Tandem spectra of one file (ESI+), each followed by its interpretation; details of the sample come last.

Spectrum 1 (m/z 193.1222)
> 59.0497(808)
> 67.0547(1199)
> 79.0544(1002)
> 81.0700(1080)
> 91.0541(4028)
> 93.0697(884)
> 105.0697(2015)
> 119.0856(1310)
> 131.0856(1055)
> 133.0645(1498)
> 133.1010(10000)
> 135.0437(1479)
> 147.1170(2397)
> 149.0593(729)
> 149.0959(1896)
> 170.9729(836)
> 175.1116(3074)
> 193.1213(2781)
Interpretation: Ion formula C12H17O2+; adduct and structure open. Estimated probability 1.00. tR 6.9 min. Energy setting: 30.
Structure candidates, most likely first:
- Jasmonic acid, CCC=CCC1C(=O)CCC1CC(=O)O as [M+H-H2O]+ 0.25
- 3a,4,5,5a,6,7,8,9b-octahydro-3H-benzo[g][1]benzofuran-2-one, O=C1CC2CCC3CCCC=C3C2O1 as [M+H]+ 0.08
- other 0.67
Peaks:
- 59.0497 C3H7O+
- 67.0547 C5H7+
- 79.0544 C6H7+
- 81.0700 C6H9+
- 91.0541 C7H7+
- 93.0697 C7H9+
- 105.0697 C8H9+
- 119.0856 C9H11+
- 131.0856 C10H11+
- 133.0645 C9H9O+
- 135.0437 C8H7O2+
- 147.1170 C11H15+
- 149.0593 C9H9O2+
- 149.0959 C10H13O+
- 175.1116 C12H15O+
- 193.1213 C12H17O2+ (precursor)

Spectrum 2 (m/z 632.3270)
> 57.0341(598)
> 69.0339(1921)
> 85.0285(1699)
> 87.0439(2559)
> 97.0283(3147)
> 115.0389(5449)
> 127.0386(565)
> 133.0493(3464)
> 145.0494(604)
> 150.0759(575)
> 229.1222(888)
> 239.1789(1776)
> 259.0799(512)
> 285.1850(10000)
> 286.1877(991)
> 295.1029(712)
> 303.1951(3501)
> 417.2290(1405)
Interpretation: C30H50NO13+; most likely C30H46O13 as [M+NH4]+. No structure assigned. Estimated probability 0.97. tR 6.9 min. Energy setting: 30.
Peaks:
- 57.0341 C3H5O+
- 69.0339 C4H5O+
- 85.0285 C4H5O2+
- 87.0439 C4H7O2+
- 97.0283 C5H5O2+
- 115.0389 C5H7O3+
- 127.0386 C6H7O3+
- 133.0493 C5H9O4+
- 145.0494 C6H9O4+
- 150.0759 C5H12NO4+
- 229.1222 C15H17O2+
- 239.1789 C18H23+
- 285.1850 C19H25O2+
- 295.1029 C11H19O9+
- 303.1951 C19H27O3+

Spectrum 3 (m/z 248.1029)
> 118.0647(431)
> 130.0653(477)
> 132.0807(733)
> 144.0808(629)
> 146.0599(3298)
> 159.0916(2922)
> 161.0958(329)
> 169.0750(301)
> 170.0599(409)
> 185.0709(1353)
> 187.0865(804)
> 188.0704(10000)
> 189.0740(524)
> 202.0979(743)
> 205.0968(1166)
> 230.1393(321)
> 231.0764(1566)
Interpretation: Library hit: NC(=O)NC(Cc1c[nH]c2ccccc12)C(=O)O; C12H13N3O3; [M+H]+. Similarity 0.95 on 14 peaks. tR 6.9 min. Energy setting: 30.
Peaks:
- 118.0647 C8H8N+
- 130.0653 C9H8N+ indolylmethyl (quinolinium)
- 132.0807 C9H10N+
- 144.0808 C10H10N+
- 146.0599 C9H8NO+
- 159.0916 C10H11N2+ tryptophan immonium
- 169.0750 C11H9N2+
- 170.0599 C11H8NO+
- 185.0709 C11H9N2O+
- 187.0865 C11H11N2O+
- 188.0704 C11H10NO2+
- 202.0979 C11H12N3O+
- 205.0968 C11H13N2O2+
- 231.0764 C12H11N2O3+

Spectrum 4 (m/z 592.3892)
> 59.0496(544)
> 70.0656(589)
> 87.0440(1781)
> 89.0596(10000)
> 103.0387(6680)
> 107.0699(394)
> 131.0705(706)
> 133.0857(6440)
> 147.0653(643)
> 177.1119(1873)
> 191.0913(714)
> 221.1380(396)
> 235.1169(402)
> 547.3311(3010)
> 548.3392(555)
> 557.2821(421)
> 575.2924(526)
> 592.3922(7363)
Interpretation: C26H58NO13+; most likely C26H54O13 as [M+NH4]+. No structure assigned. Class: Organooxygen compounds. Estimated probability 0.91. tR 6.9 min. Energy setting: 30.
Peaks:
- 59.0496 C3H7O+
- 87.0440 C4H7O2+
- 89.0596 C4H9O2+
- 103.0387 C4H7O3+
- 131.0705 C6H11O3+
- 147.0653 C6H11O4+
- 177.1119 C8H17O4+
- 191.0913 C8H15O5+
- 235.1169 C10H19O6+
- 547.3311 C24H51O13+
- 592.3922 C26H58NO13+ (precursor)

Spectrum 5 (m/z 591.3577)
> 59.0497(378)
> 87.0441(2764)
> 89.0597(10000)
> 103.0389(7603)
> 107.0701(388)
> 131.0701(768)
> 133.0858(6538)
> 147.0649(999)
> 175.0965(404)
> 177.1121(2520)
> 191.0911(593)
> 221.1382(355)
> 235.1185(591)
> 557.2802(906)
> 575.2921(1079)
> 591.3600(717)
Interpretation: Ion formula C26H55O14+; adduct and structure open. Class: Organooxygen compounds. Estimated probability 0.99. tR 7.1 min. Energy setting: 30.
Peaks:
- 87.0441 C4H7O2+
- 89.0597 C4H9O2+
- 103.0389 C4H7O3+
- 131.0701 C6H11O3+
- 147.0649 C6H11O4+
- 175.0965 C8H15O4+
- 177.1121 C8H17O4+
- 191.0911 C8H15O5+
- 591.3600 C26H55O14+ (precursor)

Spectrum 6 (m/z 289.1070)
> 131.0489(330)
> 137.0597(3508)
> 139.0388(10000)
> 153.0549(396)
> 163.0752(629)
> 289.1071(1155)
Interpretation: Ion formula C16H17O5+; adduct and structure open. Estimated probability 0.99. tR 7.2 min. Energy setting: 30.
Peaks:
- 137.0597 C8H9O2+
- 139.0388 C7H7O3+
- 163.0752 C10H11O2+
- 289.1071 C16H17O5+ (precursor)

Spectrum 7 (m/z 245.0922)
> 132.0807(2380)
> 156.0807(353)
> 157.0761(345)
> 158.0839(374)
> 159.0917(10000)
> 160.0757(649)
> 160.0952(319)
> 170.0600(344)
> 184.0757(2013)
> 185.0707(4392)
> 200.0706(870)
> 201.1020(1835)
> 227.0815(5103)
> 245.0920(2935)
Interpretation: Ion formula C13H13N2O3+; adduct and structure open. Estimated probability 1.00. tR 7.3 min. Energy setting: 30.
Peaks:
- 132.0807 C9H10N+
- 159.0917 C10H11N2+
- 160.0757 C10H10NO+
- 184.0757 C12H10NO+
- 185.0707 C11H9N2O+
- 200.0706 C12H10NO2+
- 201.1020 C12H13N2O+
- 227.0815 C13H11N2O2+
- 245.0920 C13H13N2O3+ (precursor)

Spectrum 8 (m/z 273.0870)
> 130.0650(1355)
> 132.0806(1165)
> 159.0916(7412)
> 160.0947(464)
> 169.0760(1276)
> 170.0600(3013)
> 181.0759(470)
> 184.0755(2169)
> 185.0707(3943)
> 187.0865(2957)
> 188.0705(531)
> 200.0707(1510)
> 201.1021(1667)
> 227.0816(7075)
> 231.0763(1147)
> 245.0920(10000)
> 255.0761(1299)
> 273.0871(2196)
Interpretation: Ion formula C14H13N2O4+; adduct and structure open. Class: Carboxylic acids and derivatives. Estimated probability 0.96. tR 7.3 min. Energy setting: 30.
Peaks:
- 130.0650 C9H8N+
- 132.0806 C9H10N+
- 159.0916 C10H11N2+
- 169.0760 C11H9N2+
- 170.0600 C11H8NO+
- 181.0759 C12H9N2+
- 184.0755 C12H10NO+
- 185.0707 C11H9N2O+
- 187.0865 C11H11N2O+
- 188.0705 C11H10NO2+
- 200.0707 C12H10NO2+
- 201.1021 C12H13N2O+
- 227.0816 C13H11N2O2+
- 231.0763 C12H11N2O3+
- 245.0920 C13H13N2O3+
- 255.0761 C14H11N2O3+
- 273.0871 C14H13N2O4+ (precursor)

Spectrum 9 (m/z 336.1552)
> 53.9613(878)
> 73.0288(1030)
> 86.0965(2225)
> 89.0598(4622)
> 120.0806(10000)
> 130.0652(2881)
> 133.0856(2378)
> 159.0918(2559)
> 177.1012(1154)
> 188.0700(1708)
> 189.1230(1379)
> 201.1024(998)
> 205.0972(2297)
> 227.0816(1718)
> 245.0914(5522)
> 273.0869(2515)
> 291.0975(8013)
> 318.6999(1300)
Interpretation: Ion formula C16H22N3O5+; adduct and structure open. Estimated probability 0.92. tR 7.3 min. Energy setting: 30.
Peaks:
- 73.0288 C3H5O2+
- 86.0965 C5H12N+
- 89.0598 C4H9O2+
- 120.0806 C8H10N+
- 130.0652 C9H8N+
- 159.0918 C10H11N2+
- 177.1012 C10H13N2O+
- 188.0700 C11H10NO2+
- 189.1230 C8H17N2O3+
- 201.1024 C12H13N2O+
- 205.0972 C11H13N2O2+
- 227.0816 C13H11N2O2+
- 245.0914 C13H13N2O3+
- 273.0869 C14H13N2O4+
- 291.0975 C14H15N2O5+

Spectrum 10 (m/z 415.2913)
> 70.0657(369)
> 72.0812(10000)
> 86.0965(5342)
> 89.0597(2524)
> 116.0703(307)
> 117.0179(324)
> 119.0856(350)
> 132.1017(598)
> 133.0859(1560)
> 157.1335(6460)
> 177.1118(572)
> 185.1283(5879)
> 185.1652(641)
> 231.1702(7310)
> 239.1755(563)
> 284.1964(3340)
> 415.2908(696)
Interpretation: C20H39N4O5+; most likely C20H38N4O5 as [M+H]+. No structure assigned. Class: Polypeptides. Estimated probability 0.98. tR 7.4 min. Energy setting: 30.
Structure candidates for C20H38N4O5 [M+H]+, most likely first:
- CCC(C)C(NC(=O)C(NC(=O)C(NC(=O)C(C)N)C(C)CC)C(C)C)C(=O)O (in silico) 0.07
- CCC(C)C(NC(=O)C(C)N)C(=O)NC(C(=O)NC(CC(C)C)C(=O)O)C(C)C (in silico) 0.03
- other 0.90
Peaks:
- 72.0812 C4H10N+
- 86.0965 C5H12N+
- 132.1017 C6H14NO2+
- 157.1335 C8H17N2O+
- 185.1283 C9H17N2O2+
- 185.1652 C10H21N2O+
- 231.1702 C11H23N2O3+
- 239.1755 C13H23N2O2+
- 284.1964 C14H26N3O3+
- 415.2908 C20H39N4O5+ (precursor)

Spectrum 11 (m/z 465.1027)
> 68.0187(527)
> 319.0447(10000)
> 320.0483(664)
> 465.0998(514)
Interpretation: Ion formula C21H21O12+; adduct and structure open. Estimated probability 0.98. tR 7.5 min. Energy setting: 30.
Peaks:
- 319.0447 C15H11O8+
- 465.0998 C21H21O12+ (precursor)

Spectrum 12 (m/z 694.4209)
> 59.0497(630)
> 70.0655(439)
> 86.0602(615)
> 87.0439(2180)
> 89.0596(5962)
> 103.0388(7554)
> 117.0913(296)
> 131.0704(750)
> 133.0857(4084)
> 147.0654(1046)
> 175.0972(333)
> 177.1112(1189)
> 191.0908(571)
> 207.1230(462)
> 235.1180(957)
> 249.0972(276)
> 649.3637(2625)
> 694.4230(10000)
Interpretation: C30H64NO16+; most likely C30H60O16 as [M+NH4]+. No structure assigned. Class: Carboxylic acids and derivatives. Estimated probability 0.95. tR 7.6 min. Energy setting: 30.
Structure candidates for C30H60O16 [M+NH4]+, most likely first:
- CCOC(=O)COCCOCCOCCOCCOCCOCCOCCOCCOCCOCCOCCOCCOCCO (in silico) 0.11
- COCCOCCOCCOCCOCCOCCOCCOCCOCCOCCOCCOCCOCCOCC(=O)OC 0.04
- other 0.85
Peaks:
- 59.0497 C3H7O+
- 87.0439 C4H7O2+
- 89.0596 C4H9O2+
- 103.0388 C4H7O3+
- 131.0704 C6H11O3+
- 147.0654 C6H11O4+
- 175.0972 C8H15O4+
- 177.1112 C8H17O4+
- 191.0908 C8H15O5+
- 207.1230 C9H19O5+
- 235.1180 C10H19O6+
- 649.3637 C28H57O16+
- 694.4230 C30H64NO16+ (precursor)

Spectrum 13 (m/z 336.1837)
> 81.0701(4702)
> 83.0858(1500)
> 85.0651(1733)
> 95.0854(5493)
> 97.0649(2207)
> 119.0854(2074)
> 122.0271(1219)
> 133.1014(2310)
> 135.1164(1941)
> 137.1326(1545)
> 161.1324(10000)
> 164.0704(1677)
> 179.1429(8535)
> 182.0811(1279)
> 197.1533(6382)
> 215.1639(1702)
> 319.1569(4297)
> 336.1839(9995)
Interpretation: Ion formula C15H30NO5S+; adduct and structure open. Estimated probability 0.99. tR 7.7 min. Energy setting: 30.
Peaks:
- 81.0701 C6H9+
- 83.0858 C6H11+
- 85.0651 C5H9O+
- 95.0854 C7H11+
- 97.0649 C6H9O+
- 119.0854 C9H11+
- 122.0271 C3H8NO2S+
- 135.1164 C10H15+
- 137.1326 C10H17+
- 161.1324 C12H17+
- 164.0704 C9H10NO2+
- 179.1429 C12H19O+
- 182.0811 C9H12NO3+
- 197.1533 C12H21O2+
- 215.1639 C12H23O3+
- 319.1569 C15H27O5S+
- 336.1839 C15H30NO5S+ (precursor)

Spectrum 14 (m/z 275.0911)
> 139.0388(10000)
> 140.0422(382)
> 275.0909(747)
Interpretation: C15H15O5+; most likely C15H14O5 as [M+H]+. No structure assigned. Estimated probability 0.94. tR 7.8 min. Energy setting: 30.
Peaks:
- 139.0388 C7H7O3+
- 275.0909 C15H15O5+ (precursor)

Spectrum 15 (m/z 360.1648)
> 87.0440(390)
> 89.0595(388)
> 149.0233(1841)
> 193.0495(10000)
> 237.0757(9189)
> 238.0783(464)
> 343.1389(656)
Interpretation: C16H26NO8+; most likely C16H22O8 as [M+NH4]+. No structure assigned. Class: Benzene and substituted derivatives. Estimated probability 1.00. tR 8.0 min. Energy setting: 30.
Structure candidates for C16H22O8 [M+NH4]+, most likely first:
- O=C(OCCO)c1ccc(C(=O)OCCOCCOCCO)cc1 0.45
- bis[2-(2-hydroxyethoxy)ethyl] benzene-1,4-dicarboxylate, O=C(OCCOCCO)c1ccc(C(=O)OCCOCCO)cc1 0.22
- bis[2-(2-hydroxyethoxy)ethyl] benzene-1,2-dicarboxylate, O=C(OCCOCCO)c1ccccc1C(=O)OCCOCCO 0.07
- bis[2-(2-hydroxyethoxy)ethyl] benzene-1,3-dicarboxylate, O=C(OCCOCCO)c1cccc(C(=O)OCCOCCO)c1 0.05
- other 0.21
Peaks:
- 149.0233 C8H5O3+
- 193.0495 C10H9O4+
- 343.1389 C16H23O8+

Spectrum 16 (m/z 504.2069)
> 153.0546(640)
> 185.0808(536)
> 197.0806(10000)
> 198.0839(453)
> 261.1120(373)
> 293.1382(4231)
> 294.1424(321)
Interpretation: C22H34NO12+; most likely C22H30O12 as [M+NH4]+. No structure assigned. Estimated probability 0.98. tR 8.0 min. Energy setting: 30.
Peaks:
- 153.0546 C8H9O3+
- 185.0808 C9H13O4+
- 197.0806 C10H13O4+
- 293.1382 C16H21O5+

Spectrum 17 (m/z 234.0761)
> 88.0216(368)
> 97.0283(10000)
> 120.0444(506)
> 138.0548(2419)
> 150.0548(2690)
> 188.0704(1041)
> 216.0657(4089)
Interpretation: C12H12NO4+; most likely C12H11NO4 as [M+H]+. No structure assigned. Class: Benzene and substituted derivatives. Estimated probability 0.97. tR 8.1 min. Energy setting: 30.
Structure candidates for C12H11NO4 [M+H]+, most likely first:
- O=C(O)c1ccc(NCc2ccc(O)o2)cc1 (in silico) 0.12
- other 0.88
Peaks:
- 97.0283 C5H5O2+
- 120.0444 C7H6NO+
- 138.0548 C7H8NO2+
- 150.0548 C8H8NO2+
- 188.0704 C11H10NO2+
- 216.0657 C12H10NO3+

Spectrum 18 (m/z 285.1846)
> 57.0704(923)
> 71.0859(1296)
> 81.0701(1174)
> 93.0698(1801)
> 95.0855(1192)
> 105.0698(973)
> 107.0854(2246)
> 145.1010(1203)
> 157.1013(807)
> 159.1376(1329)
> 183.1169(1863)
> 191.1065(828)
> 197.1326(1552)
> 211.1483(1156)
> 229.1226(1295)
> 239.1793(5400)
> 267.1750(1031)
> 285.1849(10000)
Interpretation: Ion formula C19H25O2+; adduct and structure open. Estimated probability 1.00. tR 8.4 min. Energy setting: 30.
Peaks:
- 57.0704 C4H9+
- 71.0859 C5H11+
- 81.0701 C6H9+
- 93.0698 C7H9+
- 95.0855 C7H11+
- 105.0698 C8H9+
- 107.0854 C8H11+
- 145.1010 C11H13+
- 157.1013 C12H13+
- 159.1376 C9H19O2+
- 183.1169 C14H15+
- 191.1065 C12H15O2+
- 197.1326 C15H17+
- 211.1483 C16H19+
- 229.1226 C15H17O2+
- 239.1793 C18H23+
- 267.1750 C19H23O+
- 285.1849 C19H25O2+ (precursor)

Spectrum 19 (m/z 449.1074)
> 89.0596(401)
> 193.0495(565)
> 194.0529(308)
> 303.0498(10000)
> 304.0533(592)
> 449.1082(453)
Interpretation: Ion formula C21H21O11+; adduct and structure open. Class: Flavonoids. Estimated probability 1.00. tR 8.5 min. Energy setting: 30.
Peaks:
- 89.0596 C4H9O2+
- 193.0495 C10H9O4+
- 303.0498 C15H11O7+
- 449.1082 C21H21O11+ (precursor)

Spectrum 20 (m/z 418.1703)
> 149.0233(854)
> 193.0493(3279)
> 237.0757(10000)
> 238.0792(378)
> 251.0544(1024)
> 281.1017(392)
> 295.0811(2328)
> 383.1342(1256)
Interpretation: C18H28NO10+; most likely C18H24O10 as [M+NH4]+. No structure assigned. Class: Benzene and substituted derivatives. Estimated probability 0.99. tR 8.6 min. Energy setting: 30.
Peaks:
- 149.0233 C8H5O3+
- 193.0493 C10H9O4+
- 237.0757 C12H13O5+
- 383.1342 C18H23O9+

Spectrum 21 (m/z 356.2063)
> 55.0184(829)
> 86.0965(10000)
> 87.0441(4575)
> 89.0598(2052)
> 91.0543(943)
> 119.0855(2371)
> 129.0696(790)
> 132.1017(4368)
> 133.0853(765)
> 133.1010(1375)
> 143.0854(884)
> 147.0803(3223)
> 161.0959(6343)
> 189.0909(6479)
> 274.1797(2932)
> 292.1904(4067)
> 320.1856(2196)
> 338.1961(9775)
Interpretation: Ion formula C18H30NO6+; adduct and structure open. Estimated probability 1.00. tR 8.6 min. Energy setting: 30.
Peaks:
- 55.0184 C3H3O+
- 86.0965 C5H12N+
- 87.0441 C4H7O2+
- 89.0598 C4H9O2+
- 91.0543 C7H7+
- 119.0855 C9H11+
- 129.0696 C10H9+
- 132.1017 C6H14NO2+
- 143.0854 C11H11+
- 147.0803 C10H11O+
- 161.0959 C11H13O+
- 189.0909 C12H13O2+
- 274.1797 C17H24NO2+
- 292.1904 C17H26NO3+
- 320.1856 C18H26NO4+
- 338.1961 C18H28NO5+

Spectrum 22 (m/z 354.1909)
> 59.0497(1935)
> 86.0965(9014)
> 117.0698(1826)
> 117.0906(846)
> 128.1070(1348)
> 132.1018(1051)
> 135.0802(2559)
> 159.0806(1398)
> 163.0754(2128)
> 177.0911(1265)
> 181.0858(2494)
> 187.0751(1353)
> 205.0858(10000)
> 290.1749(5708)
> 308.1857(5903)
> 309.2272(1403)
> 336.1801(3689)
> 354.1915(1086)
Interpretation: C18H28NO6+; most likely C18H27NO6 as [M+H]+. No structure assigned. Class: Carboxylic acids and derivatives. Estimated probability 0.94. tR 8.8 min. Energy setting: 30.
Structure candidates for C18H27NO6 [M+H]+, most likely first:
- CCC(C)C(NC(=O)CC1CCC(=O)C1CC=CCC(=O)O)C(=O)O 0.47
- other 0.53
Peaks:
- 59.0497 C3H7O+
- 86.0965 C5H12N+
- 117.0698 C9H9+
- 117.0906 C6H13O2+
- 128.1070 C7H14NO+
- 132.1018 C6H14NO2+
- 135.0802 C9H11O+
- 159.0806 C11H11O+
- 163.0754 C10H11O2+
- 177.0911 C11H13O2+
- 181.0858 C10H13O3+
- 187.0751 C12H11O2+
- 205.0858 C12H13O3+
- 290.1749 C17H24NO3+
- 308.1857 C17H26NO4+
- 336.1801 C18H26NO5+
- 354.1915 C18H28NO6+ (precursor)

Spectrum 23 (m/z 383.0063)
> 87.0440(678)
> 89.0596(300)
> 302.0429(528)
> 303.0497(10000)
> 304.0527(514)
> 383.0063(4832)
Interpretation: Ion formula C15H11O10S+; adduct and structure open. Class: Flavonoids. Estimated probability 0.99. tR 8.9 min. Energy setting: 30.
Peaks:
- 303.0497 C15H11O7+
- 383.0063 C15H11O10S+ (precursor)

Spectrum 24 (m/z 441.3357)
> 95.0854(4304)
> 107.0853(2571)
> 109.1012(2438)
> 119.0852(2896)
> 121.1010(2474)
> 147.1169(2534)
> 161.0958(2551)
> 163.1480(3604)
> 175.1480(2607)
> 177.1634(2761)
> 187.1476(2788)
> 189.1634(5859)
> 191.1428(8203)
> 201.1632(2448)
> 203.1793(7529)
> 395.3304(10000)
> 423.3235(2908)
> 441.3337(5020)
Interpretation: Ion formula C29H45O3+; adduct and structure open. Estimated probability 1.00. tR 9.7 min. Energy setting: 30.
Peaks:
- 95.0854 C7H11+
- 107.0853 C8H11+
- 109.1012 C8H13+
- 119.0852 C9H11+
- 121.1010 C9H13+
- 147.1169 C11H15+
- 161.0958 C11H13O+
- 163.1480 C12H19+
- 175.1480 C13H19+
- 177.1634 C13H21+
- 187.1476 C14H19+
- 189.1634 C14H21+
- 191.1428 C13H19O+
- 201.1632 C15H21+
- 203.1793 C15H23+
- 395.3304 C28H43O+
- 441.3337 C29H45O3+ (precursor)

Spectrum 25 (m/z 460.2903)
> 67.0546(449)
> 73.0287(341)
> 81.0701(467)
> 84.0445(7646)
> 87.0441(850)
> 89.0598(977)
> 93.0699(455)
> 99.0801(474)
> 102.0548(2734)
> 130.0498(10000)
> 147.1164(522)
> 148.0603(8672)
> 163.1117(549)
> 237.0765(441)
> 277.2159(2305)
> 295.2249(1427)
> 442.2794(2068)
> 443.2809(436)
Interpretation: C23H42NO8+; most likely C23H41NO8 as [M+H]+. No structure assigned. Class: Carboxylic acids and derivatives. Estimated probability 0.92. tR 9.9 min. Energy setting: 30.
Peaks:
- 67.0546 C5H7+
- 81.0701 C6H9+
- 84.0445 C4H6NO+
- 87.0441 C4H7O2+
- 89.0598 C4H9O2+
- 93.0699 C7H9+
- 99.0801 C6H11O+
- 102.0548 C4H8NO2+
- 130.0498 C5H8NO3+
- 147.1164 C11H15+
- 148.0603 C5H10NO4+
- 163.1117 C11H15O+
- 237.0765 C12H13O5+
- 277.2159 C18H29O2+
- 442.2794 C23H40NO7+

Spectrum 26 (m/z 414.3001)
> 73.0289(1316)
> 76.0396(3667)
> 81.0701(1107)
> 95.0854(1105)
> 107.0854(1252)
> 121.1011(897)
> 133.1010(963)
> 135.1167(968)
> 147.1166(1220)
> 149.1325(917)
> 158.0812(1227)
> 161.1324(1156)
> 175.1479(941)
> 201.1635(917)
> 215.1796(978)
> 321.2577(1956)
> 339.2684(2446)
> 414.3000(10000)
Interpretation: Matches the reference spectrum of Glycoursodeoxycholic acid. Formula C26H43NO5, ion [M+H-2H2O]+, structure CC(CCC(=O)NCC(=O)O)C1CCC2C3C(O)CC4CC(O)CCC4(C)C3CCC12C. tR 9.9 min. Energy setting: 30.
Peaks:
- 76.0396 C2H6NO2+
- 81.0701 C6H9+
- 95.0854 C7H11+
- 107.0854 C8H11+
- 121.1011 C9H13+
- 135.1167 C10H15+
- 147.1166 C11H15+
- 149.1325 C11H17+
- 158.0812 C7H12NO3+
- 161.1324 C12H17+
- 175.1479 C13H19+
- 201.1635 C15H21+
- 215.1796 C16H23+
- 321.2577 C24H33+
- 339.2684 C24H35O+
- 414.3000 C26H40NO3+ (precursor)

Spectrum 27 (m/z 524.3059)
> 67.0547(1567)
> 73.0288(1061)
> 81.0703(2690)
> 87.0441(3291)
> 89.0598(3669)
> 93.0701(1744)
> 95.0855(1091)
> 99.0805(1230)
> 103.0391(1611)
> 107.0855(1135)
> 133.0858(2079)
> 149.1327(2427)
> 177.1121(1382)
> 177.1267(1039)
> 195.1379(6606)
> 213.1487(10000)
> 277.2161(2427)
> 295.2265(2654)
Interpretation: C24H46NO11+; most likely C24H42O11 as [M+NH4]+. No structure assigned. Estimated probability 0.92. tR 10.1 min. Energy setting: 30.
Peaks:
- 67.0547 C5H7+
- 73.0288 C3H5O2+
- 81.0703 C6H9+
- 87.0441 C4H7O2+
- 89.0598 C4H9O2+
- 93.0701 C7H9+
- 95.0855 C7H11+
- 99.0805 C6H11O+
- 103.0391 C4H7O3+
- 107.0855 C8H11+
- 149.1327 C11H17+
- 177.1121 C8H17O4+
- 177.1267 C12H17O+
- 195.1379 C12H19O2+
- 213.1487 C12H21O3+
- 277.2161 C18H29O2+
- 295.2265 C18H31O3+

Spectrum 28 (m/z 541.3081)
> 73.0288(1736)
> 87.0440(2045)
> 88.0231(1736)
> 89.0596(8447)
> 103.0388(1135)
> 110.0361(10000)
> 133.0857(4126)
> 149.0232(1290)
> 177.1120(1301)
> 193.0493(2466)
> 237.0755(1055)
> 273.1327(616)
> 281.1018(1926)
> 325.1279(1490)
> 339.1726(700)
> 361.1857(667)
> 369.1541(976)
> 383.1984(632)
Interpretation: Best formula C23H40N8O7 as [M+H]+; not identified further. tR 10.7 min. Energy setting: 30.
Peaks:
- 73.0288 C3H5O2+
- 87.0440 C4H7O2+
- 89.0596 C4H9O2+
- 103.0388 C4H7O3+
- 110.0361 C6H6O2+•
- 149.0232 C8H5O3+
- 177.1120 C8H17O4+
- 193.0493 C10H9O4+
- 237.0755 C12H13O5+
- 273.1327 C13H21O6+
- 281.1018 C14H17O6+
- 325.1279 C16H21O7+
- 339.1726 C9H23N8O6+
- 383.1984 C11H27N8O7+

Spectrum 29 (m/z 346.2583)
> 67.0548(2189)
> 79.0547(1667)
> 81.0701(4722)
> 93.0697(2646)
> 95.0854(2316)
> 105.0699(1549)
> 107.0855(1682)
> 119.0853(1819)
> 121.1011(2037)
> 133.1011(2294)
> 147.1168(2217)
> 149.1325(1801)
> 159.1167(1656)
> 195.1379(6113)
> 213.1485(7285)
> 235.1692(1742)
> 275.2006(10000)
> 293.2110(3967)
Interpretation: C18H36NO5+; most likely C18H32O5 as [M+NH4]+. No structure assigned. Class: Fatty Acyls. Estimated probability 0.94. tR 10.9 min. Energy setting: 30.
Peaks:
- 67.0548 C5H7+
- 79.0547 C6H7+
- 81.0701 C6H9+
- 93.0697 C7H9+
- 95.0854 C7H11+
- 105.0699 C8H9+
- 107.0855 C8H11+
- 119.0853 C9H11+
- 121.1011 C9H13+
- 147.1168 C11H15+
- 149.1325 C11H17+
- 159.1167 C12H15+
- 213.1485 C12H21O3+
- 235.1692 C15H23O2+
- 275.2006 C18H27O2+
- 293.2110 C18H29O3+

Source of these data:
Acquired on: Thermo Scientific Q Exactive Plus
